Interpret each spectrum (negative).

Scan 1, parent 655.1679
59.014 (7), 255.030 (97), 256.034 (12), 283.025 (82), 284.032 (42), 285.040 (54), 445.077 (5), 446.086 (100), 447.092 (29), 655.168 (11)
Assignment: Ion C32H31O15-, likely [M-H]- of C32H32O15; structure open. Confidence 0.99. CE 27.5.
Peaks: 59.014 C2H3O2- | 285.040 C15H9O6- | 445.077 C21H17O11- | 446.086 C21H18O11-• | 655.168 C32H31O15- (precursor)

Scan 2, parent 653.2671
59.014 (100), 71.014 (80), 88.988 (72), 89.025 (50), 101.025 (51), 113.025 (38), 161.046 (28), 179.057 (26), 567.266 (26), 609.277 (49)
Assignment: The ion is C28H45O17-. Confidence 0.97. CE 27.5.
Peaks: 59.014 C2H3O2- | 71.014 C3H3O2- | 88.988 C2HO4- | 89.025 C3H5O3- | 101.025 C4H5O3- | 113.025 C5H5O3- | 161.046 C6H9O5- | 179.057 C6H11O6- | 567.266 C25H43O14- (C3H2O3 lost) | 609.277 C27H45O15- (CO2 lost)

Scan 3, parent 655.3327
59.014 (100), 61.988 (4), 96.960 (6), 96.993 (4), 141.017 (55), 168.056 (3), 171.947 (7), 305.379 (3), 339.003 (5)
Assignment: No annotation. CE 27.5.

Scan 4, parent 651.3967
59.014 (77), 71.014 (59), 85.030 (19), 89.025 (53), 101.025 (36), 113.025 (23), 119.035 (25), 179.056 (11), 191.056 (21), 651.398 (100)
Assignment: Ion C32H59O13-, likely [M-H]- of C32H60O13; structure open. Confidence 0.98. CE 27.5.
Peaks: 59.014 C2H3O2- | 71.014 C3H3O2- | 85.030 C4H5O2- | 89.025 C3H5O3- | 101.025 C4H5O3- | 113.025 C5H5O3- | 119.035 C4H7O4- | 179.056 C6H11O6- | 191.056 C7H11O6- | 651.398 C32H59O13- (precursor)

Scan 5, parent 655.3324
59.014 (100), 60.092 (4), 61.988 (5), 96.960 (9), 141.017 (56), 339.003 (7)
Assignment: Not annotated. CE 27.5.

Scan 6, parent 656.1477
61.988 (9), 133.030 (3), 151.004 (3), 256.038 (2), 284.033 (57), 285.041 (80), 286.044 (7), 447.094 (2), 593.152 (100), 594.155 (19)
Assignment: Unassigned. CE 27.5.

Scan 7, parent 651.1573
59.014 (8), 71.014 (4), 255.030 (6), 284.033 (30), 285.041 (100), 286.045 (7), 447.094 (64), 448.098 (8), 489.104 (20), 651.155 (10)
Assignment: Ion C29H31O17-, likely [M-H]- of C29H32O17; structure open. Class: Flavonoids. Confidence 0.99. CE 27.5.
Peaks: 59.014 C2H3O2- | 284.033 C15H8O6-• | 285.041 C15H9O6- | 447.094 C21H19O11- | 489.104 C23H21O12- | 651.155 C29H31O17- (precursor)

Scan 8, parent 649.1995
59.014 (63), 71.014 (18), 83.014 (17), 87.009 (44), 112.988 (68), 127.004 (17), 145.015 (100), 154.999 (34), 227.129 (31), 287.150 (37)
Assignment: Tentative composition C27H37O18-. Confidence 0.82. CE 27.5.
Peaks: 59.014 C2H3O2- | 71.014 C3H3O2- | 83.014 C4H3O2- | 87.009 C3H3O3- | 112.988 C4HO4- | 127.004 C5H3O4- | 145.015 C5H5O5- | 227.129 C12H19O4- | 287.150 C14H23O6-

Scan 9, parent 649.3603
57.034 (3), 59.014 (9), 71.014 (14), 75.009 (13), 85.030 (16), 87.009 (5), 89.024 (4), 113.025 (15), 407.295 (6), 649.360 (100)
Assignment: Level 3: related to the [M-H]- ion of Olean-12-en-28-oic acid, 3-(beta-D-glucopyranuronosyloxy)-23-hydroxy-, (3beta,5xi,9xi,18xi)-, CC1(C)CCC2(C(=O)O)CCC3(C)C(=CCC4C5(C)CCC(OC6OC(C(=O)O)C(O)C(O)C6O)C(C)(CO)C5CCC43C)C2C1, with +O -CH2 (+1.9793 Da). Formula C35H54O11, [M-H]-. The link is tentative. CE 27.5.
Peaks: 57.034 C3H5O- | 59.014 C2H3O2- | 71.014 C3H3O2- | 75.009 C2H3O3- | 85.030 C4H5O2- | 87.009 C3H3O3- | 89.024 C3H5O3- | 113.025 C5H5O3- | 649.360 C35H53O11- (precursor)

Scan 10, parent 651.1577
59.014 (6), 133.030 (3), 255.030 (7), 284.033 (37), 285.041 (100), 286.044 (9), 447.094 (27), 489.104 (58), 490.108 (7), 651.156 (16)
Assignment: Ion C29H31O17-, likely [M-H]- of C29H32O17; structure open. Class: Flavonoids. Confidence 0.99. CE 27.5.
Peaks: 59.014 C2H3O2- | 284.033 C15H8O6-• | 285.041 C15H9O6- | 447.094 C21H19O11- | 489.104 C23H21O12- | 651.156 C29H31O17- (precursor)

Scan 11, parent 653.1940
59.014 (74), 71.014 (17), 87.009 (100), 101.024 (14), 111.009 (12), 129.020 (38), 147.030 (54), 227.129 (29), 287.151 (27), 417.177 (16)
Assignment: Tentative composition C26H37O19-. Confidence 0.81. CE 27.5.
Peaks: 59.014 C2H3O2- | 71.014 C3H3O2- | 87.009 C3H3O3- | 101.024 C4H5O3- | 111.009 C5H3O3- | 129.020 C5H5O4- | 147.030 C5H7O5- | 227.129 C12H19O4- | 287.151 C14H23O6- | 417.177 C19H29O10-

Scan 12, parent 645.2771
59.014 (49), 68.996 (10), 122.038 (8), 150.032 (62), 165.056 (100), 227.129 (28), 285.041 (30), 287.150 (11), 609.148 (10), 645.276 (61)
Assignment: Ion C30H45O15-, likely [M-H]- of C30H46O15; structure open. Confidence 0.88. CE 27.5.
Peaks: 59.014 C2H3O2- | 150.032 C8H6O3-• | 165.056 C9H9O3- | 227.129 C12H19O4- | 285.041 C15H9O6- | 287.150 C14H23O6- | 645.276 C30H45O15- (precursor)

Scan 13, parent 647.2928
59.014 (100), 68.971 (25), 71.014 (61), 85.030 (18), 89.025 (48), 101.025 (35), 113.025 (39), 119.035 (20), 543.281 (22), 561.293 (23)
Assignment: The ion is C30H47O15-. Confidence 0.95. CE 27.5.
Peaks: 59.014 C2H3O2- | 71.014 C3H3O2- | 85.030 C4H5O2- | 89.025 C3H5O3- | 101.025 C4H5O3- | 113.025 C5H5O3- | 119.035 C4H7O4- | 543.281 C27H43O11- | 561.293 C27H45O12- (C3H2O3 lost)

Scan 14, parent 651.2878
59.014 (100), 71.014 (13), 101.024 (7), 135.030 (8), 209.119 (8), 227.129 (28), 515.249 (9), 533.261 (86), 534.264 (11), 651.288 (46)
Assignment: Formula only (level 4): ion C29H47O16-; adduct uncertain. CE 27.5.
Peaks: 59.014 C2H3O2- | 71.014 C3H3O2- | 101.024 C4H5O3- | 135.030 C4H7O5- | 209.119 C12H17O3- | 227.129 C12H19O4- | 533.261 C25H41O12- | 651.288 C29H47O16- (precursor)

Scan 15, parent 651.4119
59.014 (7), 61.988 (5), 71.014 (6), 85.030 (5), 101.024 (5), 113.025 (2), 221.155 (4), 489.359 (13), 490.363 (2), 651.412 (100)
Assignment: The ion is C36H59O10-. Confidence 0.99. CE 27.5.
Peaks: 59.014 C2H3O2- | 71.014 C3H3O2- | 85.030 C4H5O2- | 101.024 C4H5O3- | 113.025 C5H5O3- | 221.155 C14H21O2- | 489.359 C30H49O5- | 651.412 C36H59O10- (precursor)

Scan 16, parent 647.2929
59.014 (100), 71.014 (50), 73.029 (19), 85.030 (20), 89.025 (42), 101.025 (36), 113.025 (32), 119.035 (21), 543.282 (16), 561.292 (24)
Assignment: The ion is C30H47O15-. Confidence 0.95. CE 27.5.
Peaks: 59.014 C2H3O2- | 71.014 C3H3O2- | 73.029 C3H5O2- | 85.030 C4H5O2- | 89.025 C3H5O3- | 101.025 C4H5O3- | 113.025 C5H5O3- | 119.035 C4H7O4- | 543.282 C27H43O11- | 561.292 C27H45O12- (C3H2O3 lost)

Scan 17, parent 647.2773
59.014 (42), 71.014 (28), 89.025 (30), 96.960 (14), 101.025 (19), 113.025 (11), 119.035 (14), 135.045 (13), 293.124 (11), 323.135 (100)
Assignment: The ion is C26H47O18-. Confidence 0.98. CE 27.5.
Peaks: 59.014 C2H3O2- | 71.014 C3H3O2- | 89.025 C3H5O3- | 101.025 C4H5O3- | 113.025 C5H5O3- | 119.035 C4H7O4- | 135.045 C8H7O2- | 323.135 C13H23O9-

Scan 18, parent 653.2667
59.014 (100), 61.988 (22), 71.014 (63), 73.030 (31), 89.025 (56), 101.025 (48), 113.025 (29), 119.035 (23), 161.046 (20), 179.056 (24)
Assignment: The ion is C28H45O17-. Confidence 0.97. CE 27.5.
Peaks: 59.014 C2H3O2- | 71.014 C3H3O2- | 73.030 C3H5O2- | 89.025 C3H5O3- | 101.025 C4H5O3- | 113.025 C5H5O3- | 119.035 C4H7O4- | 161.046 C6H9O5- | 179.056 C6H11O6-

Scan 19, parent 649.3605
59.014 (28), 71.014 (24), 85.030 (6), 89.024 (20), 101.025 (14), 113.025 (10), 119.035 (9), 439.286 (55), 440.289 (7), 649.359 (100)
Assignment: Ion C35H53O11-, likely [M-H]- of C35H54O11; structure open. Confidence 0.99. CE 27.5.
Peaks: 59.014 C2H3O2- | 71.014 C3H3O2- | 85.030 C4H5O2- | 89.024 C3H5O3- | 101.025 C4H5O3- | 113.025 C5H5O3- | 119.035 C4H7O4- | 439.286 C28H39O4- | 649.359 C35H53O11- (precursor)

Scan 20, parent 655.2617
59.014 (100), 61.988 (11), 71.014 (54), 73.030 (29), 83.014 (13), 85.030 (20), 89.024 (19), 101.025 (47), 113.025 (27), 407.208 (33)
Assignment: The ion is C31H43O15-. Confidence 0.93. CE 27.5.
Peaks: 59.014 C2H3O2- | 71.014 C3H3O2- | 73.030 C3H5O2- | 83.014 C4H3O2- | 85.030 C4H5O2- | 89.024 C3H5O3- | 101.025 C4H5O3- | 113.025 C5H5O3- | 407.208 C22H31O7-

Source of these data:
Species named by the depositors: Platycodon grandiflorus
Mass spectrometer: Q Exactive
Title: Reference metabolome of Platycodon grandiflorus, several tissues, redundant spectra removed
